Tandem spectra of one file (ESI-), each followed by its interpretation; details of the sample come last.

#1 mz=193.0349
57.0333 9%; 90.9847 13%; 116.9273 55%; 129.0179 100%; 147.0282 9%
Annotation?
Main product ions: 147.0282 C5H7O5-, 129.0179 C5H5O4-, 57.0333 C3H5O-. Ion formula C6H9O7-; adduct and structure open. (p = 0.99). Retention 123 s. CE 30.

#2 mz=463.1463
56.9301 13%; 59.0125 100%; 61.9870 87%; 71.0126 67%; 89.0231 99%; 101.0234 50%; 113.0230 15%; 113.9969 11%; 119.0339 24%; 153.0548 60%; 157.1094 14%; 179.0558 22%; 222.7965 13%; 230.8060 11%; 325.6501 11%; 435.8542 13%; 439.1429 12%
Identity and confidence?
Ion formula C19H27O13-; adduct and structure open. (p = 0.99). Retention 123 s. CE 30.

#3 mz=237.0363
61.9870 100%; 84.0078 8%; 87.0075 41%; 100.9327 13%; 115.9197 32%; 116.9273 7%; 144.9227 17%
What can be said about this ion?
Ion formula C6H9N2O8-; adduct and structure open. Class: Organooxygen compounds. (p = 0.96). Retention 128 s. CE 30.

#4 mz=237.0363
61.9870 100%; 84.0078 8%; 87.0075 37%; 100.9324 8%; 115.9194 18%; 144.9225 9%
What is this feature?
Ion formula C6H9N2O8-; adduct and structure open. Class: Organooxygen compounds. (p = 0.96). Retention 132 s. CE 30.

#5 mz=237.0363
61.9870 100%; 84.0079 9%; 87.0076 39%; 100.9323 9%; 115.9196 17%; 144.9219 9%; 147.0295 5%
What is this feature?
Fragment formulas: 147.0295 C5H7O5-, 87.0076 C3H3O3-, 84.0079 C3H2NO2-. Ion formula C6H9N2O8-; adduct and structure open. Class: Organooxygen compounds. (p = 0.96). Retention 135 s. CE 30.

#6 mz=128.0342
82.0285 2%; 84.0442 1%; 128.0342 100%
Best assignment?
Ion formula C5H6NO3-; adduct and structure open. Class: Carboxylic acids and derivatives. (p = 1.00). Retention 163 s. CE 30.

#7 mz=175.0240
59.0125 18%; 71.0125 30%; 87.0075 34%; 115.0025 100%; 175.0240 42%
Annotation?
Peaks explained: 115.0025 C4H3O4-, 87.0075 C3H3O3-, 71.0125 C3H3O2-. Neutral formula C6H8O6 ([M-H]-); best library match Ascorbic acid, SMILES OC1=C(O)C(C(O)CO)OC1=O. The spectrum does not separate it from OCC(O)c1oc(O)c(O)c1O. Retention 167 s. CE 30.

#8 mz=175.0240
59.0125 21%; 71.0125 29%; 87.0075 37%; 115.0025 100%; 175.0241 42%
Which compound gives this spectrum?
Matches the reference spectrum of Ascorbic acid. Formula C6H8O6, ion [M-H]-, structure O=C1OC(C(O)CO)C(O)=C1O. Alternative with the same formula: OCC(O)c1oc(O)c(O)c1O. Compound class: Organoheterocyclic compounds > Dihydrofurans. Retention 171 s. CE 30.

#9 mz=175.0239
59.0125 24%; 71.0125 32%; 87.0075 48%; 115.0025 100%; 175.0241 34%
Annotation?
Putatively Ascorbic acid (C6H8O6, [M-H]-): O=C1OC(C(O)CO)C(O)=C1O The isomer OCC(O)c1oc(O)c(O)c1O fits about as well. Retention 174 s. CE 30.

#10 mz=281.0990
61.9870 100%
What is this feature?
Ion formula C9H17N2O8-; adduct and structure open. (p = 0.96). Retention 197 s. CE 30.

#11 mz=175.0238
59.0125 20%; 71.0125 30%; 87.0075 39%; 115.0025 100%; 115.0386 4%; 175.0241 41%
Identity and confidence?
Assigned ions: 115.0025 C4H3O4-, 87.0075 C3H3O3-. Ascorbic acid, C6H8O6, [M-H]-, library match (level 2). SMILES O=C1OC(C(O)CO)C(O)=C1O Could also be OCC(O)c1oc(O)c(O)c1O. Retention 199 s. CE 30.

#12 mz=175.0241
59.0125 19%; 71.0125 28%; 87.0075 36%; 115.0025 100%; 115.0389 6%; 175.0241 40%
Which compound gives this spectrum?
[M-H]-, C6H8O6, O=C1OC(C(O)CO)C(O)=C1O, Ascorbic acid [level 2] Could also be OCC(O)c1oc(O)c(O)c1O. Retention 203 s. CE 30.

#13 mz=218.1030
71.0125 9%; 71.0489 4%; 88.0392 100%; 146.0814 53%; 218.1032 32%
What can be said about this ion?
Putatively pantothenic acid (C9H17NO5, [M-H]-): CC(C)(CO)C(O)C(=O)NCCC(=O)O. Retention 203 s. CE 30.

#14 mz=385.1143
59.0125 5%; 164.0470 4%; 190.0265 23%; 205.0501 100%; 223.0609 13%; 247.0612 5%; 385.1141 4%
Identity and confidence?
Fragment formulas: 205.0501 C11H9O4-, 59.0125 C2H3O2-. Likely formula C17H22O10 ([M-H]-, ion C17H21O10-). Class: Cinnamic acids and derivatives. (p = 1.00). Retention 205 s. CE 30.
Chance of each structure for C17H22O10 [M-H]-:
- Sinapoylhexoside, COc1cc(C=CC(=O)OC2OC(CO)C(O)C(O)C2O)cc(OC)c1O 0.22
- COc1cc(C=CC(=O)OC2C(O)OC(CO)C(O)C2O)cc(OC)c1O (in silico) 0.12
- COc1cc(C=CC(=O)OC2C(O)C(O)OC(CO)C2O)cc(OC)c1O 0.04
- COc1cc(C=CC(=O)OCC2OC(O)C(O)C(O)C2O)cc(OC)c1O 0.03
- not listed 0.59

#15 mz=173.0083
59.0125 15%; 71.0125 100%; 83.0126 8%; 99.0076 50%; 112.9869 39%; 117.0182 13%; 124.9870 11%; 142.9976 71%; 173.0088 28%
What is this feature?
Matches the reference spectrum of Dehydroascorbic acid. Formula C6H6O6, ion [M-H]-, structure O=C1OC(C(O)CO)C(=O)C1=O. Belongs to Lactones. Retention 211 s. CE 30.

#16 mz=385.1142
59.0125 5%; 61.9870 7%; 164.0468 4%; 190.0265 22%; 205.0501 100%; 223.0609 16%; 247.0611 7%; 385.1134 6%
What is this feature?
Likely formula C17H22O10 ([M-H]-, ion C17H21O10-). Class: Cinnamic acids and derivatives. (p = 1.00). Retention 212 s. CE 30.
Chance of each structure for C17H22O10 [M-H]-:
- Sinapoylhexoside, COc1cc(C=CC(=O)OC2OC(CO)C(O)C(O)C2O)cc(OC)c1O 0.22
- COc1cc(C=CC(=O)OC2C(O)OC(CO)C(O)C2O)cc(OC)c1O (in silico) 0.12
- COc1cc(C=CC(=O)OC2C(O)C(O)OC(CO)C2O)cc(OC)c1O 0.04
- COc1cc(C=CC(=O)OCC2OC(O)C(O)C(O)C2O)cc(OC)c1O 0.03
- not listed 0.59

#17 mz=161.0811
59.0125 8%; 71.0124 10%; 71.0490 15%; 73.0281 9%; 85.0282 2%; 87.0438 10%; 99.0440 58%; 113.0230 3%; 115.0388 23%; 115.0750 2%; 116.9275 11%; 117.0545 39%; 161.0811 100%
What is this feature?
Fragment formulas: 117.0545 C5H9O3-, 99.0440 C5H7O2-. Ion formula C7H13O4-; adduct and structure open. (p = 1.00). Retention 214 s. CE 30.

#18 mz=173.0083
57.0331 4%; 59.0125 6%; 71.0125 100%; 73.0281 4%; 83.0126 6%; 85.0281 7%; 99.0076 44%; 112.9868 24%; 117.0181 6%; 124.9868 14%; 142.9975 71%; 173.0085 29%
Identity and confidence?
Dehydroascorbic acid, C6H6O6, [M-H]-, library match (level 2). SMILES O=C1OC(C(O)CO)C(=O)C1=O Isomers are not excluded. Retention 215 s. CE 30.

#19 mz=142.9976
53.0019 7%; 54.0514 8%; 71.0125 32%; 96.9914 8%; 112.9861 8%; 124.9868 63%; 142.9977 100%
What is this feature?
Peaks explained: 112.9861 C4HO4-, 96.9914 C4HO3-, 71.0125 C3H3O2-. Ion formula C5H3O5-; adduct and structure open. (p = 0.91). Retention 216 s. CE 30.

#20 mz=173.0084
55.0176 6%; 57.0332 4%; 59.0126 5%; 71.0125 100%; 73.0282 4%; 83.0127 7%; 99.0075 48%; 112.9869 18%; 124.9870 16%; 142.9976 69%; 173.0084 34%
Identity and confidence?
Losses: CH2O (formaldehyde) to 142.9976. [M-H]-, C6H6O6, O=C1OC(C(O)CO)C(=O)C1=O, Dehydroascorbic acid [level 2]. Retention 218 s. CE 30.

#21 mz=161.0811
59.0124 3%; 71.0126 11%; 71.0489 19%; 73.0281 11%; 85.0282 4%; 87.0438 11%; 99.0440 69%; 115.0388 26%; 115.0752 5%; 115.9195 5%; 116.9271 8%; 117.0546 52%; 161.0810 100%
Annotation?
Peaks explained: 117.0546 C5H9O3-, 115.0388 C5H7O3-, 99.0440 C5H7O2-. Ion formula C7H13O4-; adduct and structure open. (p = 1.00). Retention 219 s. CE 30.

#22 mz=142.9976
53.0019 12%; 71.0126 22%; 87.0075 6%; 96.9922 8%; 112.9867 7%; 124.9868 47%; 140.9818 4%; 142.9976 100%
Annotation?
Peaks explained: 112.9867 C4HO4-, 96.9922 C4HO3-, 87.0075 C3H3O3-, 71.0126 C3H3O2-, 53.0019 C3HO-. Ion formula C5H3O5-; adduct and structure open. (p = 1.00). Retention 220 s. CE 30.

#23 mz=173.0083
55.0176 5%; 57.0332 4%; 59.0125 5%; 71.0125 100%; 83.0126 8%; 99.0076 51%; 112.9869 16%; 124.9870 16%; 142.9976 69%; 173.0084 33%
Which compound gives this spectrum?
The precursor loses CH2O (formaldehyde) to 142.9976. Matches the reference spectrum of Dehydroascorbic acid. Formula C6H6O6, ion [M-H]-, structure O=C1OC(C(O)CO)C(=O)C1=O. Retention 221 s. CE 30.

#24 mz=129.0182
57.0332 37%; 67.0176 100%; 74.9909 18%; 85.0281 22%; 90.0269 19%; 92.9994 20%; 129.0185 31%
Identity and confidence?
Fragment formulas: 85.0281 C4H5O2-, 67.0176 C4H3O-, 57.0332 C3H5O-. Ion formula C5H5O4-; adduct and structure open. (p = 1.00). Retention 222 s. CE 30.

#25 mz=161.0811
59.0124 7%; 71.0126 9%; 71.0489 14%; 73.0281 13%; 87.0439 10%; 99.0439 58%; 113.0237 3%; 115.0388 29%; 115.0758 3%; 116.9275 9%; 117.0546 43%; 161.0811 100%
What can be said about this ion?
Ion formula C7H13O4-; adduct and structure open. (p = 1.00). Retention 222 s. CE 30.

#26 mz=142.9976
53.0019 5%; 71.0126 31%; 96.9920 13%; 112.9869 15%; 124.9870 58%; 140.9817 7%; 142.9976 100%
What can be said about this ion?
Ion formula C5H3O5-; adduct and structure open. (p = 1.00). Retention 224 s. CE 30.

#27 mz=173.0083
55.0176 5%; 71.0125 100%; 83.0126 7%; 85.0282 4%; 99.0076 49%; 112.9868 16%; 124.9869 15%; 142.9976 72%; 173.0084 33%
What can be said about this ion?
[M-H]- of Dehydroascorbic acid (C6H6O6); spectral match. O=C1OC(C(O)CO)C(=O)C1=O. Class: Lactones. Retention 225 s. CE 30.

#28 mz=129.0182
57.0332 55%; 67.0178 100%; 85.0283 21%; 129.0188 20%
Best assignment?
Ion formula C5H5O4-; adduct and structure open. (p = 1.00). Retention 226 s. CE 30.

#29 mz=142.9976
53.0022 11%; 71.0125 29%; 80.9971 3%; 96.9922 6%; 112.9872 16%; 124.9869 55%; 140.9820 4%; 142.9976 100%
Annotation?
Ion formula C5H3O5-; adduct and structure open. (p = 0.91). Retention 227 s. CE 30.

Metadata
Sample origin: Arabidopsis thaliana
Acquired on: Thermo Q Exactive HF hybrid Orbitrap
Preparation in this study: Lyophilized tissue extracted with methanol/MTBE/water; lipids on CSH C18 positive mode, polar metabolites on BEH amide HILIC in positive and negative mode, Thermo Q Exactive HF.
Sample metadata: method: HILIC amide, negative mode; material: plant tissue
Project: Arabidopsis Nit1 knockout metabolomics
Accession: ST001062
